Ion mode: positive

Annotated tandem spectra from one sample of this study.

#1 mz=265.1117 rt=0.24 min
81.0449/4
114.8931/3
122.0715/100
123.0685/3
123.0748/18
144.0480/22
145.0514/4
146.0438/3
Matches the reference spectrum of Thiamine. Formula C12H17N4OS, ion [M]+, structure Cc1ncc(C[n+]2csc(CCO)c2C)c(=N)[nH]1. No standard was run, so an isomer is possible. Belongs to Organoheterocyclic compounds / Diazines.
Annotated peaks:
- 144.0480: C6H10NOS+
- 122.0715: C6H8N3+
- 81.0449: C4H5N2+

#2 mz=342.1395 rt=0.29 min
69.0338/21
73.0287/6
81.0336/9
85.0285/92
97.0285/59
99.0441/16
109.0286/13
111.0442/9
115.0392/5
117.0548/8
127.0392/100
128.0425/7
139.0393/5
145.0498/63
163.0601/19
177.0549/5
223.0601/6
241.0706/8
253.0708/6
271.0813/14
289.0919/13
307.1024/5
Likely formula C12H20O10 ([M+NH4]+, ion C12H24NO10+).
Annotated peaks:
- 307.1024: C12H19O9+ (H2O + NH3 lost)
- 289.0919: C12H17O8+ (2 H2O + NH3 lost)
- 271.0813: C12H15O7+ (H9NO3 lost)
- 253.0708: C12H13O6+ (H11NO4 lost)
- 241.0706: C11H13O6+
- 223.0601: C11H11O5+
- 177.0549: C10H9O3+
- 163.0601: C6H11O5+
- 145.0498: C6H9O4+
- 139.0393: C7H7O3+
- 127.0392: C6H7O3+
- 117.0548: C5H9O3+
- 115.0392: C5H7O3+
- 111.0442: C6H7O2+
- 109.0286: C6H5O2+
- 99.0441: C5H7O2+
- 97.0285: C5H5O2+
- 85.0285: C4H5O2+
- 81.0336: C5H5O+
- 73.0287: C3H5O2+
- 69.0338: C4H5O+

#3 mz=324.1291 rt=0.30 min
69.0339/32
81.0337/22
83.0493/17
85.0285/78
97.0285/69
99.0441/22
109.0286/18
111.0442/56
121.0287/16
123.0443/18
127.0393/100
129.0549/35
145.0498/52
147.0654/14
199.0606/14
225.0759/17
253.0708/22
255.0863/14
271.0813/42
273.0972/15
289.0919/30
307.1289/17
Likely formula C12H18O9 ([M+NH4]+, ion C12H22NO9+).
Annotated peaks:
- 289.0919: C12H17O8+ (H2O + NH3 lost)
- 271.0813: C12H15O7+ (2 H2O + NH3 lost)
- 253.0708: C12H13O6+ (H9NO3 lost)
- 225.0759: C11H13O5+ (CH9NO4 lost)
- 199.0606: C9H11O5+
- 147.0654: C6H11O4+
- 145.0498: C6H9O4+
- 129.0549: C6H9O3+
- 127.0393: C6H7O3+
- 123.0443: C7H7O2+
- 121.0287: C7H5O2+
- 111.0442: C6H7O2+
- 109.0286: C6H5O2+
- 99.0441: C5H7O2+
- 97.0285: C5H5O2+
- 85.0285: C4H5O2+
- 83.0493: C5H7O+
- 81.0337: C5H5O+
- 69.0339: C4H5O+

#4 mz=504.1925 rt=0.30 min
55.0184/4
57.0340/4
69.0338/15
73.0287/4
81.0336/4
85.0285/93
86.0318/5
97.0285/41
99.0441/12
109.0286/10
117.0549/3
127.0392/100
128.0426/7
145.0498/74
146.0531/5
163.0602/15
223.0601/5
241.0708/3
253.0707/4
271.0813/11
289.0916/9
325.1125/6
Likely formula C18H30O15 ([M+NH4]+, ion C18H34NO15+). Class: Organooxygen compounds.
Annotated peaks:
- 325.1125: C12H21O10+
- 271.0813: C12H15O7+
- 253.0707: C12H13O6+
- 223.0601: C11H11O5+
- 163.0602: C6H11O5+
- 145.0498: C6H9O4+
- 127.0392: C6H7O3+
- 109.0286: C6H5O2+
- 99.0441: C5H7O2+
- 97.0285: C5H5O2+
- 85.0285: C4H5O2+
- 81.0336: C5H5O+
- 69.0338: C4H5O+

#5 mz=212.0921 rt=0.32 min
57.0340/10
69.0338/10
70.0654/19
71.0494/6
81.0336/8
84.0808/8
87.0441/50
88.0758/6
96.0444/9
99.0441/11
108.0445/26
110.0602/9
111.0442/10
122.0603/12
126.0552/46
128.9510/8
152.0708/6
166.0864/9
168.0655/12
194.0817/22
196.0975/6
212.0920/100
Composition C10H14NO4+; not identified further.
Annotated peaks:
- 212.0920: C10H14NO4+ precursor
- 194.0817: C10H12NO3+ (H2O lost)
- 168.0655: C8H10NO3+ (C2H4O lost)
- 166.0864: C9H12NO2+ (CH2O2 lost)
- 152.0708: C8H10NO2+ (C2H4O2 lost)
- 126.0552: C6H8NO2+ (C4H6O2 lost)
- 122.0603: C7H8NO+ (C3H6O3 lost)
- 111.0442: C6H7O2+
- 110.0602: C6H8NO+
- 108.0445: C6H6NO+
- 99.0441: C5H7O2+
- 96.0444: C5H6NO+
- 88.0758: C4H10NO+
- 87.0441: C4H7O2+
- 84.0808: C5H10N+
- 81.0336: C5H5O+
- 71.0494: C4H7O+
- 70.0654: C4H8N+
- 69.0338: C4H5O+
- 57.0340: C3H5O+

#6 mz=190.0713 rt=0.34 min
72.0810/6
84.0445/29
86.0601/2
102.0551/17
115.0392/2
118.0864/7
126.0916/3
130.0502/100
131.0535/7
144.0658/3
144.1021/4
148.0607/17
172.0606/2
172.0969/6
C7H11NO5, seen as [M+H]+. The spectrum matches N-acetyl-dl-glutamic acid, CC(=O)NC(CCC(=O)O)C(=O)O (MSI level 2).
Annotated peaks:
- 172.0606: C7H10NO4+ (H2O lost)
- 148.0607: C5H10NO4+ (C2H2O lost)
- 144.0658: C6H10NO3+ (CH2O2 lost)
- 130.0502: C5H8NO3+ (C2H4O2 lost)
- 118.0864: C5H12NO2+ (C2O3 lost)
- 102.0551: C4H8NO2+ (C3H4O3 lost)
- 86.0601: C4H8NO+
- 84.0445: C4H6NO+
- 72.0810: C4H10N+

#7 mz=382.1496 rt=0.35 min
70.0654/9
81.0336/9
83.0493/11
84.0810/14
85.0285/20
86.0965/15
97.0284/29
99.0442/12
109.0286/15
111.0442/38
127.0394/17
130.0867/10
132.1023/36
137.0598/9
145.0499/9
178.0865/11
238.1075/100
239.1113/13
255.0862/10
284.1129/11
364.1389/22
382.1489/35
Best ion formula, uncertain: C18H24NO8+.
Annotated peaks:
- 382.1489: C18H24NO8+ precursor
- 364.1389: C18H22NO7+ (H2O lost)
- 284.1129: C13H18NO6+ (C5H6O2 lost)
- 255.0862: C12H15O6+
- 238.1075: C12H16NO4+
- 178.0865: C10H12NO2+
- 145.0499: C6H9O4+
- 137.0598: C8H9O2+
- 132.1023: C6H14NO2+
- 130.0867: C6H12NO2+
- 127.0394: C6H7O3+
- 111.0442: C6H7O2+
- 109.0286: C6H5O2+
- 99.0442: C5H7O2+
- 97.0284: C5H5O2+
- 86.0965: C5H12N+
- 85.0285: C4H5O2+
- 84.0810: C5H10N+
- 83.0493: C5H7O+
- 81.0336: C5H5O+
- 70.0654: C4H8N+

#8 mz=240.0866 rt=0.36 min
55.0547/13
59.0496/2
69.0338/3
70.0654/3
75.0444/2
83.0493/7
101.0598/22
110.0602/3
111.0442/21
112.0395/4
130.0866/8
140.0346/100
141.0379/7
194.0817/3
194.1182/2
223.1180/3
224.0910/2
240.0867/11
Likely formula C11H13NO5 ([M+H]+, ion C11H14NO5+). Class: Pyridines and derivatives.
Annotated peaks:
- 240.0867: C11H14NO5+ precursor
- 140.0346: C6H6NO3+
- 111.0442: C6H7O2+
- 101.0598: C5H9O2+
- 83.0493: C5H7O+
- 55.0547: C4H7+

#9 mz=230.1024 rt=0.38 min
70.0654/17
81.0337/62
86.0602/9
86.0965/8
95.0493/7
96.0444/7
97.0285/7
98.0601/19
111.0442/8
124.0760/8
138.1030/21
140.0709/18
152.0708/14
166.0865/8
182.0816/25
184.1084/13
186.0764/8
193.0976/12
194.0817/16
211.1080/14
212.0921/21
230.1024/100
Composition C10H16NO5+; not identified further.
Annotated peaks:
- 230.1024: C10H16NO5+ precursor
- 212.0921: C10H14NO4+ (H2O lost)
- 194.0817: C10H12NO3+ (2 H2O lost)
- 186.0764: C8H12NO4+ (C2H4O lost)
- 182.0816: C9H12NO3+ (CH4O2 lost)
- 166.0865: C9H12NO2+ (CH2O2 + H2O lost)
- 152.0708: C8H10NO2+ (C2H6O3 lost)
- 140.0709: C7H10NO2+ (C3H6O3 lost)
- 124.0760: C7H10NO+
- 111.0442: C6H7O2+
- 98.0601: C5H8NO+
- 97.0285: C5H5O2+
- 96.0444: C5H6NO+
- 95.0493: C6H7O+
- 86.0965: C5H12N+
- 86.0602: C4H8NO+
- 81.0337: C5H5O+
- 70.0654: C4H8N+

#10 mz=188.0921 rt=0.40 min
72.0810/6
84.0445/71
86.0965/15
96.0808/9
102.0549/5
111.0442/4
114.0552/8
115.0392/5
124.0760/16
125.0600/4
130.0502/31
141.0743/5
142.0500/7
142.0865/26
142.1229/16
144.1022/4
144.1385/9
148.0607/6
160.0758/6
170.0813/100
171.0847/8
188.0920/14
Composition C8H14NO4+; not identified further. Class: Carboxylic acids and derivatives.
Annotated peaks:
- 188.0920: C8H14NO4+ precursor
- 170.0813: C8H12NO3+ (H2O lost)
- 148.0607: C5H10NO4+ (C3H4 lost)
- 142.0865: C7H12NO2+ (CH2O2 lost)
- 142.0500: C6H8NO3+ (C2H6O lost)
- 130.0502: C5H8NO3+ (C3H6O lost)
- 125.0600: C7H9O2+ (CH5NO2 lost)
- 124.0760: C7H10NO+ (CH2O2 + H2O lost)
- 115.0392: C5H7O3+ (C3H7NO lost)
- 114.0552: C5H8NO2+ (C3H6O2 lost)
- 102.0549: C4H8NO2+ (C4H6O2 lost)
- 96.0808: C6H10N+ (C2H4O4 lost)
- 86.0965: C5H12N+
- 84.0445: C4H6NO+
- 72.0810: C4H10N+

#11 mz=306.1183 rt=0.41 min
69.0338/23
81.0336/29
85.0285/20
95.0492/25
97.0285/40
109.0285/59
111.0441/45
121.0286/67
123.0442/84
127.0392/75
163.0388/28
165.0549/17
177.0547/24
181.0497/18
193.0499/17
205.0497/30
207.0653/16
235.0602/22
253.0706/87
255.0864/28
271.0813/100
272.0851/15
Composition C12H20NO8+; not identified further.
Annotated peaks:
- 271.0813: C12H15O7+ (H2O + NH3 lost)
- 253.0706: C12H13O6+ (2 H2O + NH3 lost)
- 235.0602: C12H11O5+ (H9NO3 lost)
- 207.0653: C11H11O4+ (CH9NO4 lost)
- 205.0497: C11H9O4+
- 193.0499: C10H9O4+
- 181.0497: C9H9O4+
- 177.0547: C10H9O3+
- 165.0549: C9H9O3+
- 163.0388: C9H7O3+
- 127.0392: C6H7O3+
- 123.0442: C7H7O2+
- 121.0286: C7H5O2+
- 111.0441: C6H7O2+
- 109.0285: C6H5O2+
- 97.0285: C5H5O2+
- 95.0492: C6H7O+
- 85.0285: C4H5O2+
- 81.0336: C5H5O+
- 69.0338: C4H5O+

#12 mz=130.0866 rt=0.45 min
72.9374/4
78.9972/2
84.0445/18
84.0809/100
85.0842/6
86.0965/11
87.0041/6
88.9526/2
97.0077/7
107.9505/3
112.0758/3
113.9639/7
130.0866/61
Likely formula C6H11NO2 ([M+H]+, ion C6H12NO2+). Class: Carboxylic acids and derivatives.
Annotated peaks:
- 130.0866: C6H12NO2+ precursor
- 86.0965: C5H12N+ (CO2 lost)
- 84.0809: C5H10N+ (CH2O2 lost)
- 84.0445: C4H6NO+ (C2H6O lost)
Possible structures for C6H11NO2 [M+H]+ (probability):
- Pipecolic acid, O=C(O)C1CCCCN1 20%
- N-Methyl-L-proline, CN1CCCC1C(=O)O 4%
- something else 76%

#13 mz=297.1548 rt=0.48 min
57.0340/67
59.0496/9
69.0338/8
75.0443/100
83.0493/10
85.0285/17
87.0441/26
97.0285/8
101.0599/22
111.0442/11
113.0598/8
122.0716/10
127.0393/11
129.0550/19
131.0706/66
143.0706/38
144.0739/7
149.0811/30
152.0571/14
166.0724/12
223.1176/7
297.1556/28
Composition C12H25O8+; not identified further.
Annotated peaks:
- 297.1556: C12H25O8+ precursor
- 223.1176: C9H19O6+ (C3H6O2 lost)
- 149.0811: C6H13O4+
- 143.0706: C7H11O3+
- 131.0706: C6H11O3+
- 129.0550: C6H9O3+
- 127.0393: C6H7O3+
- 113.0598: C6H9O2+
- 111.0442: C6H7O2+
- 101.0599: C5H9O2+
- 97.0285: C5H5O2+
- 87.0441: C4H7O2+
- 85.0285: C4H5O2+
- 83.0493: C5H7O+
- 75.0443: C3H7O2+
- 69.0338: C4H5O+
- 59.0496: C3H7O+
- 57.0340: C3H5O+

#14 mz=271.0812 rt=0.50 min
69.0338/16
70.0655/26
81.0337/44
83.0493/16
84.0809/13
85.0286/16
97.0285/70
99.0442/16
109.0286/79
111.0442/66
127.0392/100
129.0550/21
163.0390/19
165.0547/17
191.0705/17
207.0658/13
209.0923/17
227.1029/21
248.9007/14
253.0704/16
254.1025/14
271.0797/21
Level 4: C12H15O7+.
Annotated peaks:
- 271.0797: C12H15O7+ precursor
- 253.0704: C12H13O6+ (H2O lost)
- 207.0658: C11H11O4+ (CH2O2 + H2O lost)
- 191.0705: C11H11O3+ (CH4O4 lost)
- 165.0547: C9H9O3+
- 163.0390: C9H7O3+
- 129.0550: C6H9O3+
- 127.0392: C6H7O3+
- 111.0442: C6H7O2+
- 109.0286: C6H5O2+
- 99.0442: C5H7O2+
- 97.0285: C5H5O2+
- 85.0286: C4H5O2+
- 83.0493: C5H7O+
- 81.0337: C5H5O+
- 69.0338: C4H5O+

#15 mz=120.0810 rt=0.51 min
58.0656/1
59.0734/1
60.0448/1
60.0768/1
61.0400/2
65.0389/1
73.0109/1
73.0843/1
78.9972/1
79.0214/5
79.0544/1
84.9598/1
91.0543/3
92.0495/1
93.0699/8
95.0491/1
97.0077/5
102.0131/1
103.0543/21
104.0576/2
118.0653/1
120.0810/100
Composition C8H10N+; not identified further.
Annotated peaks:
- 120.0810: C8H10N+ precursor
- 103.0543: C8H7+ (NH3 lost)
- 93.0699: C7H9+ (HCN lost)
- 91.0543: C7H7+ (CH3N lost)

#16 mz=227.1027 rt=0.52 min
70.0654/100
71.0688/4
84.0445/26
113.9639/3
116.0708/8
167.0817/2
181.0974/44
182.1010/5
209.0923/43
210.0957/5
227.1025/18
Composition C10H15N2O4+; not identified further.
Annotated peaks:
- 227.1025: C10H15N2O4+ precursor
- 209.0923: C10H13N2O3+ (H2O lost)
- 181.0974: C9H13N2O2+ (CH2O2 lost)
- 116.0708: C5H10NO2+
- 84.0445: C4H6NO+
- 70.0654: C4H8N+

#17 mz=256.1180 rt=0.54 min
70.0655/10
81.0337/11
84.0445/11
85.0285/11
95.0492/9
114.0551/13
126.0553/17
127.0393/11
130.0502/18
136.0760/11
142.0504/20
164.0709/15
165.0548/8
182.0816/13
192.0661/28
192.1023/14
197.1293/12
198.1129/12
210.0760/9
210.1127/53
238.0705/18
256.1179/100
Likely formula C12H17NO5 ([M+H]+, ion C12H18NO5+).
Annotated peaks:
- 256.1179: C12H18NO5+ precursor
- 210.1127: C11H16NO3+ (CH2O2 lost)
- 210.0760: C10H12NO4+ (C2H6O lost)
- 198.1129: C10H16NO3+ (C2H2O2 lost)
- 192.1023: C11H14NO2+ (CH2O2 + H2O lost)
- 192.0661: C10H10NO3+ (C2H8O2 lost)
- 182.0816: C9H12NO3+ (C3H6O2 lost)
- 165.0548: C9H9O3+ (C3H9NO2 lost)
- 164.0709: C9H10NO2+ (C3H8O3 lost)
- 142.0504: C6H8NO3+
- 136.0760: C8H10NO+
- 130.0502: C5H8NO3+
- 127.0393: C6H7O3+
- 126.0553: C6H8NO2+
- 114.0551: C5H8NO2+
- 95.0492: C6H7O+
- 85.0285: C4H5O2+
- 84.0445: C4H6NO+
- 81.0337: C5H5O+
- 70.0655: C4H8N+

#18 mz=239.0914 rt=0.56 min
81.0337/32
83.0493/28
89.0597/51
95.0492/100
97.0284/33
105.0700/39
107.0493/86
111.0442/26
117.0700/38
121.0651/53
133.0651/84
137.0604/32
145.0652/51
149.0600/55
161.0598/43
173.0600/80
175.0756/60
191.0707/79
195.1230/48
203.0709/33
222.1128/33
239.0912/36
Formula only (level 4): C12H14O5, [M+H]+.
Annotated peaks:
- 239.0912: C12H15O5+ precursor
- 203.0709: C12H11O3+ (2 H2O lost)
- 191.0707: C11H11O3+ (CH4O2 lost)
- 175.0756: C11H11O2+ (CH2O2 + H2O lost)
- 173.0600: C11H9O2+ (CH6O3 lost)
- 161.0598: C10H9O2+ (C2H6O3 lost)
- 149.0600: C9H9O2+ (C3H6O3 lost)
- 145.0652: C10H9O+ (C2H6O4 lost)
- 137.0604: C8H9O2+
- 133.0651: C9H9O+
- 121.0651: C8H9O+
- 117.0700: C9H9+
- 111.0442: C6H7O2+
- 107.0493: C7H7O+
- 105.0700: C8H9+
- 97.0284: C5H5O2+
- 95.0492: C6H7O+
- 89.0597: C4H9O2+
- 83.0493: C5H7O+
- 81.0337: C5H5O+

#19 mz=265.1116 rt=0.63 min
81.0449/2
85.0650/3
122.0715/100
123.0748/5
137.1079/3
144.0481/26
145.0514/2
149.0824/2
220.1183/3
Composition C12H17N4OS+; not identified further. Class: Diazines.
Annotated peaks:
- 144.0481: C6H10NOS+
- 122.0715: C6H8N3+

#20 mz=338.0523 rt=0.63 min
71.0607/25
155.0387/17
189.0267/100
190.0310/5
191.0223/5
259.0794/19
[M+H]+ of C8H15N7O2S3: famotidine, NC(N)=Nc1nc(CSCCC(N)=NS(N)(=O)=O)cs1. Class: Azoles.
Annotated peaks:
- 259.0794: C8H15N6S2+ (HNO2S lost)
- 189.0267: C5H9N4S2+
- 155.0387: C5H7N4S+
- 71.0607: C3H7N2+
Possible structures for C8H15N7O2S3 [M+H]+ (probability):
- famotidine, NC(N)=Nc1nc(CSCCC(N)=NS(N)(=O)=O)cs1 95%
- something else 5%

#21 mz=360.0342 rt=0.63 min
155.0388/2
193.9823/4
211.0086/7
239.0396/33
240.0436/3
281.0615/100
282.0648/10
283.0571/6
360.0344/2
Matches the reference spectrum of famotidine. Formula C8H15N7O2S3, ion [M+Na]+, structure NC(N)=Nc1nc(CSCCC(N)=NS(N)(=O)=O)cs1. No standard was run, so an isomer is possible. Compound class: Organoheterocyclic compounds > Azoles.
Annotated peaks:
- 360.0344: C8H15N7NaO2S3+ precursor
- 281.0615: C8H14N6NaS2+ (HNO2S lost)
- 239.0396: C7H12N4NaS2+
- 211.0086: C5H8N4NaS2+
- 193.9823: C5H5N3NaS2+
- 155.0388: C5H7N4S+

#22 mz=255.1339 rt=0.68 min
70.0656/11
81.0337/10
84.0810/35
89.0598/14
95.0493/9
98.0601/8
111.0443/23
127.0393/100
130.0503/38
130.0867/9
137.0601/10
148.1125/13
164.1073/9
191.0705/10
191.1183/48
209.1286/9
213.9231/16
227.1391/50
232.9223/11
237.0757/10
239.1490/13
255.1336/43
Composition C12H19N2O4+; not identified further. Class: Carboxylic acids and derivatives.
Annotated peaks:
- 255.1336: C12H19N2O4+ precursor
- 227.1391: C11H19N2O3+ (CO lost)
- 209.1286: C11H17N2O2+ (CH2O2 lost)
- 191.1183: C11H15N2O+ (CH2O2 + H2O lost)
- 191.0705: C11H11O3+ (CH8N2O lost)
- 164.1073: C10H14NO+ (C2H5NO3 lost)
- 148.1125: C10H14N+
- 137.0601: C8H9O2+
- 130.0867: C6H12NO2+
- 130.0503: C5H8NO3+
- 127.0393: C6H7O3+
- 111.0443: C6H7O2+
- 98.0601: C5H8NO+
- 95.0493: C6H7O+
- 89.0598: C4H9O2+
- 84.0810: C5H10N+
- 81.0337: C5H5O+
- 70.0656: C4H8N+

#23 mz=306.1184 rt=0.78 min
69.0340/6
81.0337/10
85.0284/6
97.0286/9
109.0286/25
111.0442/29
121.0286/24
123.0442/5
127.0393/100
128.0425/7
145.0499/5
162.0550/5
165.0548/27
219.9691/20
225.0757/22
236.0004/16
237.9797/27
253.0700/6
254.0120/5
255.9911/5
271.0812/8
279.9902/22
Composition C12H20NO8+; not identified further.
Annotated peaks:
- 271.0812: C12H15O7+ (H2O + NH3 lost)
- 225.0757: C11H13O5+ (CH7NO3 lost)
- 165.0548: C9H9O3+
- 162.0550: C9H8NO2+
- 145.0499: C6H9O4+
- 127.0393: C6H7O3+
- 123.0442: C7H7O2+
- 121.0286: C7H5O2+
- 111.0442: C6H7O2+
- 109.0286: C6H5O2+
- 97.0286: C5H5O2+
- 85.0284: C4H5O2+
- 81.0337: C5H5O+
- 69.0340: C4H5O+

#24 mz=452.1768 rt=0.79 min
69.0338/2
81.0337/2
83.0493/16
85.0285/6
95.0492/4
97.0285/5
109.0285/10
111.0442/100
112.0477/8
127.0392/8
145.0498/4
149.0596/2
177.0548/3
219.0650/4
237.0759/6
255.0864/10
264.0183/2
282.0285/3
Likely formula C18H26O12 ([M+NH4]+, ion C18H30NO12+).
Annotated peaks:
- 255.0864: C12H15O6+
- 237.0759: C12H13O5+
- 145.0498: C6H9O4+
- 127.0392: C6H7O3+
- 111.0442: C6H7O2+
- 109.0285: C6H5O2+
- 97.0285: C5H5O2+
- 85.0285: C4H5O2+
- 83.0493: C5H7O+

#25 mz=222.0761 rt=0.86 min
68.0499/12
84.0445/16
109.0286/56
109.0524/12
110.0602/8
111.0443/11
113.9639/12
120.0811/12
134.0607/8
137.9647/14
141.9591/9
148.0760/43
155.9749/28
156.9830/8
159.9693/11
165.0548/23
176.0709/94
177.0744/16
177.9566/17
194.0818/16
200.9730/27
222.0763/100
Composition C11H12NO4+; not identified further.
Annotated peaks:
- 222.0763: C11H12NO4+ precursor
- 194.0818: C10H12NO3+ (CO lost)
- 176.0709: C10H10NO2+ (CH2O2 lost)
- 165.0548: C9H9O3+ (C2H3NO lost)
- 148.0760: C9H10NO+ (C2H2O3 lost)
- 134.0607: C8H8NO+ (C3H4O3 lost)
- 120.0811: C8H10N+
- 111.0443: C6H7O2+
- 110.0602: C6H8NO+
- 109.0524: C6H7NO+•
- 109.0286: C6H5O2+
- 84.0445: C4H6NO+
- 68.0499: C4H6N+
